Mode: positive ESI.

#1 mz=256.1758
strong (>30%): 89.060 [C4H9O2+ (loss of C6H17NO4)] 133.086 [C6H13O3+ (loss of C4H13NO3)] 239.149 [C10H23O6+ (loss of NH3)]
medium (5-30%): 151.097 [C6H15O4+ (loss of C4H11NO2)] 167.086 177.113 [C8H17O4+ (loss of C2H9NO2)]
Interpretation: pentaethylene glycol, OCCOCCOCCOCCOCCO; C10H22O6, [M+NH4]+. No standard was run. (p = 0.90). It comes off at 103 s.
Candidates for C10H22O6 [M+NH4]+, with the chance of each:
0.90 pentaethylene glycol, OCCOCCOCCOCCOCCO
0.10 none of these

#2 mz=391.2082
strong (>30%): 116.071 [C5H10NO2+] 230.139 [C11H20NO4+ (loss of C6H11NO4)] 307.166 [C16H23N2O4+ (loss of CH8O4)] 355.187 [C17H27N2O6+ (loss of 2 H2O)]
medium (5-30%): 70.066 [C4H8N+] 86.097 [C5H12N+] 149.024 [C8H5O3+] 164.107 [C10H14NO+] 170.081 [C8H12NO3+] 212.129 [C11H18NO3+ (loss of C6H13NO5)] 229.155 [C11H21N2O3+ (loss of C6H10O5)] 337.177 [C17H25N2O5+ (loss of 3 H2O)] 373.198 [C17H29N2O7+ (loss of H2O)] 391.208 [precursor]
Interpretation: Likely formula C17H30N2O8 ([M+H]+, ion C17H31N2O8+). (p = 0.99). It comes off at 104 s.
Candidates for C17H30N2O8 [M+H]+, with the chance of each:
0.15 CC(C)CC(NCC(=O)C(O)C(O)C(O)CO)C(=O)N1CCCC1C(=O)O (in silico)
0.85 none of these

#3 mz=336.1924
strong (>30%): 72.081 [C4H10N+] 120.081 [C8H10N+] 219.150 [C13H19N2O+ (loss of C4H7NO3)]
medium (5-30%): 189.124 [C8H17N2O3+ (loss of C9H9NO)] 247.145 [C14H19N2O2+ (loss of C3H7NO2)]
Interpretation: Likely formula C17H25N3O4 ([M+H]+, ion C17H26N3O4+). (p = 0.99). It comes off at 106 s.
Candidates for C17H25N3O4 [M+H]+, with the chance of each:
0.45 Phe-Val-Ala, CC(NC(=O)C(NC(=O)C(N)Cc1ccccc1)C(C)C)C(=O)O
0.08 Phe-Ala-Val, CC(NC(=O)C(N)Cc1ccccc1)C(=O)NC(C(=O)O)C(C)C
0.47 none of these

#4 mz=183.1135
strong (>30%): 113.964 147.092 [C9H11N2+ (loss of 2 H2O)] 165.102 [C9H13N2O+ (loss of H2O)] 183.113 [precursor]
medium (5-30%): 69.034 [C4H5O+ (loss of C5H10N2O)] 72.081 [C4H10N+ (loss of C5H5NO2)] 72.937 109.076 [C6H9N2+ (loss of C3H6O2)] 121.076 [C7H9N2+ (loss of C2H6O2)] 131.974 137.108 [C8H13N2+ (loss of CH2O2)] 141.959 159.969
weak (<5%): 123.081 [C8H11O+ (loss of CH4N2O)]
Interpretation: The ion is C9H15N2O2+. (p = 0.98). It comes off at 108 s.

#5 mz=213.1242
strong (>30%): 135.092 [C8H11N2+ (loss of C2H6O3)] 177.102 [C10H13N2O+ (loss of 2 H2O)] 195.113 [C10H15N2O2+ (loss of H2O)] 213.124 [precursor]
medium (5-30%): 86.097 [C5H12N+ (loss of C5H5NO3)] 147.092 [C9H11N2+ (loss of CH6O3)] 149.107 [C9H13N2+ (loss of CH2O2 + H2O)] 151.087 [C8H11N2O+ (loss of C2H6O2)]
weak (<5%): 61.029 [C2H5O2+ (loss of C8H12N2O)] 72.081 [C4H10N+ (loss of C6H7NO3)] 123.092 [C7H11N2+ (loss of C3H6O3)] 149.012 159.092 [C10H11N2+ (loss of 3 H2O)] 165.103 [C9H13N2O+ (loss of CH4O2)]
Interpretation: Likely formula C10H16N2O3 ([M+H]+, ion C10H17N2O3+). (p = 0.98). It comes off at 108 s.
Candidates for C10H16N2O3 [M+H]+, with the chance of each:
0.08 Cc1cnc(C)c(CC(O)C(O)CO)n1 (in silico)
0.07 4-(5,6-dimethylpyrazin-2-yl)butane-1,2,3-triol, Cc1ncc(CC(O)C(O)CO)nc1C
0.04 Cc1cnc(CC(O)C(O)CO)c(C)n1 (in silico)
0.81 none of these

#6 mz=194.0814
strong (>30%): 94.065 [C6H8N+ (loss of C4H4O3)] 120.081 [C8H10N+ (loss of C2H2O3)] 122.060 [C7H8NO+ (loss of C3H4O2)] 138.092 [C8H12NO+ (loss of C2O2)] 148.076 [C9H10NO+ (loss of CH2O2)] 164.071 [C9H10NO2+ (loss of CH2O)] 166.086 [C9H12NO2+ (loss of CO)] 194.081 [precursor]
medium (5-30%): 108.045 [C6H6NO+ (loss of C4H6O2)] 120.044 [C7H6NO+ (loss of C3H6O2)] 134.060 [C8H8NO+ (loss of C2H4O2)] 136.076 [C8H10NO+ (loss of C2H2O2)] 146.060 [C9H8NO+ (loss of CH4O2)] 176.071 [C10H10NO2+ (loss of H2O)]
Interpretation: Likely formula C10H11NO3 ([M+H]+, ion C10H12NO3+). (p = 0.82). It comes off at 109 s.
Candidates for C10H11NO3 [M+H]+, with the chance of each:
0.06 O=C1C=C2NCCC3OC23C1=CCO (in silico)
0.04 2-[4,5-bis(2-oxoethyl)-1H-pyrrol-2-yl]acetaldehyde, O=CCc1cc(CC=O)c(CC=O)[nH]1
0.03 CC1OCCC2=C1C=NC(=O)C2C=O
0.87 none of these

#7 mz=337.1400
strong (>30%): 146.060 [C9H8NO+ (loss of C7H13NO5)] 188.071 [C11H10NO2+ (loss of C5H11NO4)] 229.097 [C13H13N2O2+ (loss of C3H8O4)] 302.103 [C16H16NO5+ (loss of H2O + NH3)] 319.129 [C16H19N2O5+ (loss of H2O)]
medium (5-30%): 120.081 [C8H10N+] 121.084 130.065 [C9H8N+] 156.081 [C11H10N+ (loss of C5H11NO6)] 188.055 [C7H10NO5+ (loss of C9H11NO)] 202.086 [C12H12NO2+ (loss of C4H9NO4)] 220.153 246.113 [C14H16NO3+ (loss of C2H5NO3)] 301.119 [C16H17N2O4+ (loss of 2 H2O)]
Interpretation: Likely formula C16H20N2O6 ([M+H]+, ion C16H21N2O6+). (p = 0.98). It comes off at 109 s.
Candidates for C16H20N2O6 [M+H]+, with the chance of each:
0.08 NC(Cc1cn(C2OCC(O)C(O)C2O)c2ccccc12)C(=O)O
0.08 NC(Cc1c(C2OCC(O)C(O)C2O)[nH]c2ccccc12)C(=O)O
0.05 NC(Cc1cn(C2OC(CO)C(O)C2O)c2ccccc12)C(=O)O (in silico)
0.05 O=C(O)C1Cc2c([nH]c3ccccc23)C(C(O)C(O)C(O)CO)N1
0.74 none of these

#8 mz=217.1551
strong (>30%): 86.097 [C5H12N+ (loss of C5H9NO3)] 146.118 [C7H16NO2+ (loss of C3H5NO)]
medium (5-30%): 157.134 [C8H17N2O+ (loss of C2H4O2)] 217.155 [precursor]
Interpretation: Likely formula C10H20N2O3 ([M+H]+, ion C10H21N2O3+). (p = 0.99). It comes off at 110 s.

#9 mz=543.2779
strong (>30%): 70.066 [C4H8N+] 226.119 [C10H16N3O3+] 373.172 [C15H25N4O7+ (loss of C8H14N2O2)]
medium (5-30%): 84.045 [C4H6NO+] 115.087 [C5H11N2O+] 143.118 [C7H15N2O+] 198.124 [C9H16N3O2+] 241.083 258.109 [C10H16N3O5+] 259.092 [C10H15N2O6+] 276.120 [C10H18N3O6+] 356.145 [C15H22N3O7+ (loss of C8H17N3O2)]
weak (<5%): 86.097 [C5H12N+]
Interpretation: Likely formula C23H38N6O9 ([M+H]+, ion C23H39N6O9+). (p = 0.99). It comes off at 111 s.
Candidates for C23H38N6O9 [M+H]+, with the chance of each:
0.10 CCC(C)C(NC(=O)CN)C(=O)N1CCCC1C(=O)NC(CCC(N)=O)C(=O)NC(CCC(=O)O)C(=O)O (in silico)
0.07 CC(C)CC(NC(=O)CN)C(=O)N1CCCC1C(=O)NC(CCC(N)=O)C(=O)NC(CCC(=O)O)C(=O)O (in silico)
0.83 none of these

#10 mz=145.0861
strong (>30%): 57.034 [C3H5O+ (loss of C4H8O2)] 71.050 [C4H7O+ (loss of C3H6O2)] 73.065 [C4H9O+ (loss of C3H4O2)] 89.060 [C4H9O2+ (loss of C3H4O)] 145.086 [precursor]
medium (5-30%): 55.055 [C4H7+ (loss of C3H6O3)] 99.044 [C5H7O2+ (loss of C2H6O)] 100.112
weak (<5%): 127.039
Interpretation: The ion is C7H13O3+. (p = 1.00). It comes off at 113 s.

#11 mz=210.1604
strong (>30%): 95.061 [C5H7N2+ (loss of C6H13NO)] 112.087 [C5H10N3+ (loss of C6H10O)] 210.160 [precursor]
medium (5-30%): 165.102 192.150 [C11H18N3+ (loss of H2O)] 193.097
weak (<5%): 164.071
Interpretation: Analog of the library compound (CCCCC(=O)NCCc1c[nH]cn1); mass difference +14.0157, +CH2. That gives C11H19N3O ([M+H]+). Treat the relationship as a lead only. It comes off at 113 s.

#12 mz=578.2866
strong (>30%): 56.050 [C3H6N+] 229.155 [C11H21N2O3+]
medium (5-30%): 70.066 [C4H8N+] 120.048 [C4H10NOS+] 332.129 350.138 [C13H24N3O6S+] 358.180 [C16H28N3O4S+] 376.192
weak (<5%): 74.060 [C3H8NO+] 185.092 [C8H13N2O3+] 267.135 [C13H19N2O4+] 268.130 [C12H18N3O4+]
Interpretation: Likely formula C24H43N5O9S ([M+H]+, ion C24H44N5O9S+). (p = 0.99). It comes off at 116 s.
Candidates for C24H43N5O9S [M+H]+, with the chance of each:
0.10 CC(C)CC(NC(=O)C1CCCN1C(=O)C(CCS(C)=O)NC(=O)C(NC(=O)C(N)C(C)O)C(C)O)C(=O)O (in silico)
0.03 CCC(C)C(NC(=O)C1CCCN1C(=O)C(CCS(C)=O)NC(=O)C(NC(=O)C(N)C(C)O)C(C)O)C(=O)O (in silico)
0.87 none of these

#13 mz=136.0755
strong (>30%): 91.054 [C7H7+ (loss of CH3NO)] 119.049 [C8H7O+ (loss of NH3)] 136.076 [precursor]
weak (<5%): 118.065 [C8H8N+ (loss of H2O)]
Interpretation: The ion is C8H10NO+. (p = 1.00). It comes off at 117 s.

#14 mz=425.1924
strong (>30%): 116.071 [C5H10NO2+] 263.140 [C14H19N2O3+ (loss of C6H10O5)] 264.123 [C14H18NO4+ (loss of C6H11NO4)] 341.151 [C19H21N2O4+ (loss of CH8O4)] 389.172 [C20H25N2O6+ (loss of 2 H2O)]
medium (5-30%): 70.066 [C4H8N+] 120.081 [C8H10N+] 150.092 [C9H12NO+] 164.074 198.092 [C13H12NO+] 198.112 [C10H16NO3+] 216.123 [C10H18NO4+] 371.165 407.180 [C20H27N2O7+ (loss of H2O)]
Interpretation: Likely formula C20H28N2O8 ([M+H]+, ion C20H29N2O8+). (p = 0.91). It comes off at 117 s.
Candidates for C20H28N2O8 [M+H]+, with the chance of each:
0.13 O=C(CNC(Cc1ccccc1)C(=O)N1CCCC1C(=O)O)C(O)C(O)C(O)CO (in silico)
0.04 O=C(O)C1CCCN1C(=O)C(Cc1ccccc1)NCC1(O)OC(CO)C(O)C1O (in silico)
0.83 none of these

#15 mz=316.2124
strong (>30%): 102.091 [C5H12NO+] 316.212 [precursor]
medium (5-30%): 62.061 [C2H8NO+] 81.070 [C6H9+] 123.117 [C9H15+ (loss of C7H15NO5)]
weak (<5%): 115.039 [C5H7O3+]
Interpretation: Likely formula C16H29NO5 ([M+H]+, ion C16H30NO5+). (p = 0.91). It comes off at 118 s.
Candidates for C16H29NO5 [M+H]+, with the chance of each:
0.11 COC(=O)CCC(=O)OCCN1C(C)(C)CC(O)CC1(C)C
0.03 CC1(C)CC(OC(=O)CCCC(=O)O)CC(C)(C)N1CCO (in silico)
0.03 COC(=O)CCC(=O)OC1CC(C)(C)N(CCO)C(C)(C)C1 (in silico)
0.83 none of these

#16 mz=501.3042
strong (>30%): 86.097 [C5H12N+] 130.050 [C5H8NO3+] 147.077 [C5H11N2O3+] 196.145 [C10H18N3O+] 197.129 [C10H17N2O2+] 214.155 [C10H20N3O2+] 242.150 [C11H20N3O3+] 260.161 [C11H22N3O4+]
medium (5-30%): 84.045 [C4H6NO+] 129.066 [C5H9N2O2+] 136.076 [C8H10NO+] 224.140 [C11H18N3O2+] 355.233 [C17H31N4O4+ (loss of C5H10N2O3)] 483.297
Interpretation: Likely formula C22H40N6O7 ([M+H]+, ion C22H41N6O7+). (p = 0.98). It comes off at 120 s.
Candidates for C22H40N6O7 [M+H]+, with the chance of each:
0.11 CC(C)CC(NC(=O)C(N)CCC(N)=O)C(=O)NC(CC(C)C)C(=O)NC(CCC(N)=O)C(=O)O (in silico)
0.04 CCC(C)C(NC(=O)C(N)CCC(N)=O)C(=O)NC(CC(C)C)C(=O)NC(CCC(N)=O)C(=O)O (in silico)
0.85 none of these

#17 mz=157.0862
strong (>30%): 57.034 [C3H5O+ (loss of C5H8O2)] 79.055 [C6H7+ (loss of C2H6O3)] 93.070 [C7H9+ (loss of CH2O2 + H2O)] 97.065 [C6H9O+ (loss of C2H4O2)] 111.081 [C7H11O+ (loss of CH2O2)] 115.964 139.076 [C8H11O2+ (loss of H2O)] 157.086 [precursor]
medium (5-30%): 55.055 [C4H7+ (loss of C4H6O3)] 69.070 [C5H9+ (loss of C3H4O3)] 74.938 95.086 [C7H11+ (loss of CH2O3)] 99.044 [C5H7O2+ (loss of C3H6O)] 121.065 [C8H9O+ (loss of 2 H2O)]
Interpretation: The ion is C8H13O3+. (p = 0.98). It comes off at 122 s.

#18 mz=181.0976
strong (>30%): 121.076 [C7H9N2+ (loss of C2H4O2)] 133.076 [C8H9N2+ (loss of CH4O2)] 135.092 [C8H11N2+ (loss of CH2O2)] 145.076 [C9H9N2+ (loss of 2 H2O)] 163.087 [C9H11N2O+ (loss of H2O)] 181.098 [precursor]
medium (5-30%): 70.065 [C4H8N+ (loss of C5H5NO2)] 109.076 [C6H9N2+ (loss of C3H4O2)] 111.969 116.972 122.084 [C7H10N2+•] 125.071 [C6H9N2O+ (loss of C3H4O)] 150.079 153.103 [C8H13N2O+ (loss of CO)]
Interpretation: The ion is C9H13N2O2+. Possibly formed in the source. (p = 0.99). It comes off at 122 s.

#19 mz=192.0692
strong (>30%): 98.060 [C5H8NO+ (loss of C2H6O2S)] 104.053 [C4H10NS+ (loss of C3H4O3)] 133.032 [C5H9O2S+ (loss of C2H5NO)] 144.066 [C6H10NO3+ (loss of CH4S)] 150.059 [C5H12NO2S+ (loss of C2H2O)]
medium (5-30%): 56.050 [C3H6N+ (loss of C4H8O3S)] 61.011 [C2H5S+ (loss of C5H9NO3)] 102.055 [C4H8NO2+ (loss of C3H6OS)] 128.020 128.107 146.064 [C6H12NOS+ (loss of CH2O2)]
weak (<5%): 86.097 110.072
Interpretation: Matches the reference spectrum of N-acetyl-dl-methionine. Formula C7H13NO3S, ion [M+H]+, structure CSCCC(NC(C)=O)C(=O)O. Alternative with the same formula: CCCC(=O)NC(CS)C(=O)O. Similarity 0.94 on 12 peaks. It comes off at 123 s.

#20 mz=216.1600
strong (>30%): 86.060 [C4H8NO+ (loss of C7H14O2)] 198.149 [C11H20NO2+ (loss of H2O)] 216.160 [precursor]
medium (5-30%): 81.034 [C5H5O+ (loss of C6H17NO2)] 84.960 87.044 [C4H7O2+ (loss of C7H15NO)] 95.086 [C7H11+ (loss of C4H11NO3)] 98.060 [C5H8NO+ (loss of C6H14O2)] 130.123 [C7H16NO+ (loss of C4H6O2)] 156.139 [C9H18NO+ (loss of C2H4O2)] 170.154 [C10H20NO+ (loss of CH2O2)] 175.028 193.038
Interpretation: Likely formula C11H21NO3 ([M+H]+, ion C11H22NO3+). (p = 0.90). It comes off at 123 s.

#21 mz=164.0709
strong (>30%): 122.060 [C7H8NO+ (loss of C2H2O)] 136.076 [C8H10NO+ (loss of CO)] 164.071 [precursor]
medium (5-30%): 80.050 [C5H6N+ (loss of C4H4O2)] 93.058 94.065 [C6H8N+ (loss of C3H2O2)] 100.024 108.045 [C6H6NO+ (loss of C3H4O)] 108.081 [C7H10N+ (loss of C2O2)] 118.065 [C8H8N+ (loss of CH2O2)] 123.055 146.060 [C9H8NO+ (loss of H2O)]
weak (<5%): 82.014 121.052
Interpretation: The ion is C9H10NO2+. (p = 0.99). It comes off at 124 s.

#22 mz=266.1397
strong (>30%): 85.029 [C4H5O2+ acylcarnitine marker] 266.141 [precursor]
medium (5-30%): 72.081 105.034 [C7H5O+ benzoyl] 152.057 207.066 [C11H11O4+ (loss of C3H9N)]
weak (<5%): 60.081 [C3H10N+ protonated trimethylamine]
Interpretation: Benzoyl-carnitine, C14H20NO4, [M]+, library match (level 2). SMILES C[N+](C)(C)CC(CC(=O)O)OC(=O)c1ccccc1. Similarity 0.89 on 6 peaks. It comes off at 127 s.

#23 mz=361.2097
strong (>30%): 86.097 [C5H12N+] 146.118 [C7H16NO2+] 170.092 [C7H12N3O2+ (loss of C8H17NO4)] 198.088 [C8H12N3O3+ (loss of C7H17NO3)] 343.198 [C15H27N4O5+ (loss of H2O)]
medium (5-30%): 70.066 [C4H8N+] 72.081 [C4H10N+] 83.061 [C4H7N2+] 84.045 [C4H6NO+] 126.055 [C6H8NO2+] 132.102 [C6H14NO2+] 171.076 [C7H11N2O3+ (loss of C8H18N2O3)] 202.127 216.098 [C8H14N3O4+ (loss of C7H15NO2)]
Interpretation: Likely formula C15H28N4O6 ([M+H]+, ion C15H29N4O6+). Likely class: Polypeptides. (p = 0.98). It comes off at 128 s.

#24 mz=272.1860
strong (>30%): 58.066 [C3H8N+] 272.186 [precursor]
medium (5-30%): 81.070 [C6H9+ (loss of C8H17NO4)] 84.081 [C5H10N+ (loss of C9H16O4)] 86.097 [C5H12N+ (loss of C9H14O4)] 123.117 [C9H15+ (loss of C5H11NO4)] 140.143 [C9H18N+ (loss of C5H8O4)]
weak (<5%): 115.039 [C5H7O3+ (loss of C9H19NO)]
Interpretation: Likely formula C14H25NO4 ([M+H]+, ion C14H26NO4+). (p = 0.97). It comes off at 129 s.
Candidates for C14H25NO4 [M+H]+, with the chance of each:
0.25 COC(=O)CCC(=O)OC1CC(C)(C)NC(C)(C)C1
0.23 CC1(C)CC(OC(=O)CCCC(=O)O)CC(C)(C)N1
0.04 CC(CC(=O)OC1CC(C)(C)NC(C)(C)C1)C(=O)O
0.48 none of these

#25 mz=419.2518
strong (>30%): 86.097 [C5H12N+] 173.129 [C8H17N2O2+] 201.124 [C9H17N2O3+] 219.134 [C9H19N2O4+]
medium (5-30%): 71.086 [C5H11+] 149.024 [C8H5O3+] 314.208 [C15H28N3O4+ (loss of C3H7NO3)]
weak (<5%): 85.101 [C6H13+]
Interpretation: Likely formula C18H34N4O7 ([M+H]+, ion C18H35N4O7+). (p = 0.97). It comes off at 130 s.

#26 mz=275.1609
strong (>30%): 84.045 [C4H6NO+ (loss of C8H17NO4)] 86.097 [C5H12N+ (loss of C7H11NO5)] 146.118 [C7H16NO2+ (loss of C5H7NO3)] 197.129 [C10H17N2O2+ (loss of C2H6O3)] 257.150 [C12H21N2O4+ (loss of H2O)]
medium (5-30%): 102.055 [C4H8NO2+ (loss of C8H15NO3)] 129.066 [C5H9N2O2+ (loss of C7H14O3)] 141.066 [C6H9N2O2+ (loss of C6H14O3)] 225.124 [C11H17N2O3+ (loss of CH6O2)]
Interpretation: Likely formula C12H22N2O5 ([M+H]+, ion C12H23N2O5+). (p = 0.98). It comes off at 133 s.
Candidates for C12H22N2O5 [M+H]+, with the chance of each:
0.18 COC(=O)C(CC(C)C)NC(=O)C(N)CCC(=O)O (in silico)
0.82 none of these

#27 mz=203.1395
strong (>30%): 61.040 114.128 [C7H16N+ (loss of C2H3NO3)] 142.123 [C8H16NO+ (loss of CH3NO2)] 156.081 203.139 [precursor]
medium (5-30%): 71.086 [C5H11+ (loss of C4H8N2O3)] 87.055 [C3H7N2O+ (loss of C6H12O2)] 89.035 [C2H5N2O2+ (loss of C7H14O)] 99.081 [C6H11O+ (loss of C3H8N2O2)] 107.086 [C8H11+ (loss of CH8N2O3)] 125.097 [C8H13O+ (loss of CH6N2O2)] 144.081 174.092 186.091
Interpretation: The ion is C9H19N2O3+. (p = 1.00). It comes off at 134 s.

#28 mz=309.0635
strong (>30%): 164.985 235.027 [C10H8N2O3P+ (loss of C3H6O2)]
medium (5-30%): 86.097 116.963 145.086 146.974 160.990 179.000 187.005 203.000 205.016 217.016 221.010 [C9H6N2O3P+ (loss of C4H8O2)] 291.053 [C13H12N2O4P+ (loss of H2O)]
Interpretation: Best formula C13H13N2O5P as [M+H]+; not identified further. It comes off at 138 s.

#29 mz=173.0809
strong (>30%): 81.070 [C6H9+ (loss of C2H4O4)] 109.065 [C7H9O+ (loss of CH2O2 + H2O)] 127.075 [C7H11O2+ (loss of CH2O2)] 137.060 [C8H9O2+ (loss of 2 H2O)] 144.081 155.070 [C8H11O3+ (loss of H2O)] 173.081 [precursor]
medium (5-30%): 67.055 [C5H7+ (loss of C3H6O4)] 73.065 [C4H9O+ (loss of C4H4O3)] 85.065 [C5H9O+ (loss of C3H4O3)] 101.023 [C4H5O3+ (loss of C4H8O)] 109.101 111.044 [C6H7O2+ (loss of C2H6O2)] 113.060 [C6H9O2+ (loss of C2H4O2)]
Interpretation: The ion is C8H13O4+. (p = 1.00). It comes off at 141 s.

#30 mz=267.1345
strong (>30%): 120.081 [C8H10N+ (loss of C5H9NO4)] 180.102 [C10H14NO2+ (loss of C3H5NO2)]
medium (5-30%): 60.045 [C2H6NO+] 207.113 [C11H15N2O2+ (loss of C2H4O2)] 267.134 [precursor]
Interpretation: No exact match. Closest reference: 3-hydroxypentanoyl phenylalanine, CCC(O)CC(=O)NC(Cc1ccccc1)C(=O)O ([M+H]+ 266.1387), shifted by +0.9952 (+N -CH). That gives C13H18N2O4 ([M+H]+). The formula is firmer than the structure. It comes off at 142 s.

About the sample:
Mass spectrometer: Q Exactive
Extract: methanol-water 1:1
Method: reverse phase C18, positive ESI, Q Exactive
Material: Burger
Project: Burger ingredients common human diet
Repository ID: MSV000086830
